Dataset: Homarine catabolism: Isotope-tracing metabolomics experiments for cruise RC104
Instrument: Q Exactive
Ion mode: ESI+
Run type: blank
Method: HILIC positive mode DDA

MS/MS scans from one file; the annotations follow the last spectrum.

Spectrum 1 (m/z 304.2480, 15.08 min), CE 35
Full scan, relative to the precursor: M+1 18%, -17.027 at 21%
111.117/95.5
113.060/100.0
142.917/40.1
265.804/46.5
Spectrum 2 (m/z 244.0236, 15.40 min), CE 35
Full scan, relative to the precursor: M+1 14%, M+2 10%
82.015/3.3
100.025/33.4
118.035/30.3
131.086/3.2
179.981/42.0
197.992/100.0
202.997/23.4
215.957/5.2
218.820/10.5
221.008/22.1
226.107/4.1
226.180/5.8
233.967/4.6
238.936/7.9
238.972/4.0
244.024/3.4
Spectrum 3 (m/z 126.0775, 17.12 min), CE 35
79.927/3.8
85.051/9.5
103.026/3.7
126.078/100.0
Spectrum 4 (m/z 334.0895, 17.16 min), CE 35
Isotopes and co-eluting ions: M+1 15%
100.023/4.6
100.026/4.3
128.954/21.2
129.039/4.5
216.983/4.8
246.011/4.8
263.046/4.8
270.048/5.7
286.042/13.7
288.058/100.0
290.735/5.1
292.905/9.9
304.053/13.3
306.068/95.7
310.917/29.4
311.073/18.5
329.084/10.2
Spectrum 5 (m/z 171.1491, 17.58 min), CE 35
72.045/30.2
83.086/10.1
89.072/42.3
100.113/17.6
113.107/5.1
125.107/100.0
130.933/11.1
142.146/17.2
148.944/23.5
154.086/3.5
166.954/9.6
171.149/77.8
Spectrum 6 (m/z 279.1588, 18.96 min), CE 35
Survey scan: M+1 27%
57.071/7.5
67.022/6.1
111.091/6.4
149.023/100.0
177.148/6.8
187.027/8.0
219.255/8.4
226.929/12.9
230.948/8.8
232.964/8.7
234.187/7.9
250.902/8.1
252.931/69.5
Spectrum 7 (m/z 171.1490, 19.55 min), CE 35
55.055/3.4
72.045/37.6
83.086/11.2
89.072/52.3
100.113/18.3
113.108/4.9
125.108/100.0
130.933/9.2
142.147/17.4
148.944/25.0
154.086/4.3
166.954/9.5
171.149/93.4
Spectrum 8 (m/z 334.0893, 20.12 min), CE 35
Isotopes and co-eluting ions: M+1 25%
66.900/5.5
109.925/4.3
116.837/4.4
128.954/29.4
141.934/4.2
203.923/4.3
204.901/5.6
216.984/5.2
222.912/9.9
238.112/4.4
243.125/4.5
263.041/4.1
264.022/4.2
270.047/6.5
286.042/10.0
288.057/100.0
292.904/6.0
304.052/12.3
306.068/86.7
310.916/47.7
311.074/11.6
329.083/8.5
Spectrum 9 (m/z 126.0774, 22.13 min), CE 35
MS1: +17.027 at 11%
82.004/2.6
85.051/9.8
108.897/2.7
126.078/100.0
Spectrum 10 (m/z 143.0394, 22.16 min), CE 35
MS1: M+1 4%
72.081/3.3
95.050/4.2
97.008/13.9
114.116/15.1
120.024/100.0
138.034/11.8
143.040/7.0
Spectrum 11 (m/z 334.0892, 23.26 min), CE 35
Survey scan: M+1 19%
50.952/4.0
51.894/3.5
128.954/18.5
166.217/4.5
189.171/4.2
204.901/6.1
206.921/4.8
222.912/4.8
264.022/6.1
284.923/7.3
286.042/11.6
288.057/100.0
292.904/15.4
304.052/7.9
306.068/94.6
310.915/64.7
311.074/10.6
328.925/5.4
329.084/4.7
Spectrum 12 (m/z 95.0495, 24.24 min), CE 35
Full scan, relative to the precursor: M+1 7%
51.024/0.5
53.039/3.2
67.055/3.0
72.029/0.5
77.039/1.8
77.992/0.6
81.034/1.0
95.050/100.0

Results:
1 (304.2480): Ion formula C16H34NO4+; adduct and structure open.
Structure candidates for C16H30O4 [M+NH4]+, most likely first: 2,2,4-Trimethyl-1,3-pentadienol diisobutyrate, CC(C)C(=O)OCC(C)(C)C(OC(=O)C(C)C)C(C)C 37% | not listed 63%
2 (244.0236): No confident match or formula.
3 (126.0775): Ion formula C4H8N5+; adduct and structure open.
4 (334.0895): Not annotated.
5 (171.1491): Ion C9H19N2O+, likely [M+H]+ of C9H18N2O; structure open.
Structure candidates for C9H18N2O [M+H]+, most likely first: 3-Cyclohexyl-1,1-dimethylurea, CN(C)C(=O)NC1CCCCC1 16% | not listed 84%
6 (279.1588): Ion C16H23O4+, likely [M+H]+ of C16H22O4; structure open. Class: Benzene and substituted derivatives. Confidence 0.94.
Structure candidates for C16H22O4 [M+H]+, most likely first: Dibutyl phthalate, CCCCOC(=O)c1ccccc1C(=O)OCCCC 30% | Diisobutyl phthalate, CC(C)COC(=O)c1ccccc1C(=O)OCC(C)C 8% | not listed 62%
7 (171.1490): Ion C9H19N2O+, likely [M+H]+ of C9H18N2O; structure open.
Structure candidates for C9H18N2O [M+H]+, most likely first: 3-Cyclohexyl-1,1-dimethylurea, CN(C)C(=O)NC1CCCCC1 16% | not listed 84%
8 (334.0893): Unknown.
9 (126.0774): Ion formula C4H8N5+; adduct and structure open. Confidence 1.00.
10 (143.0394): No confident match or formula.
11 (334.0892): No annotation.
12 (95.0495): Ion C6H7O+, likely [M+H]+ of C6H6O; structure open. Confidence 0.95.
Structure candidates for C6H6O [M+H]+, most likely first: Phenol, Oc1ccccc1 56% | not listed 44%
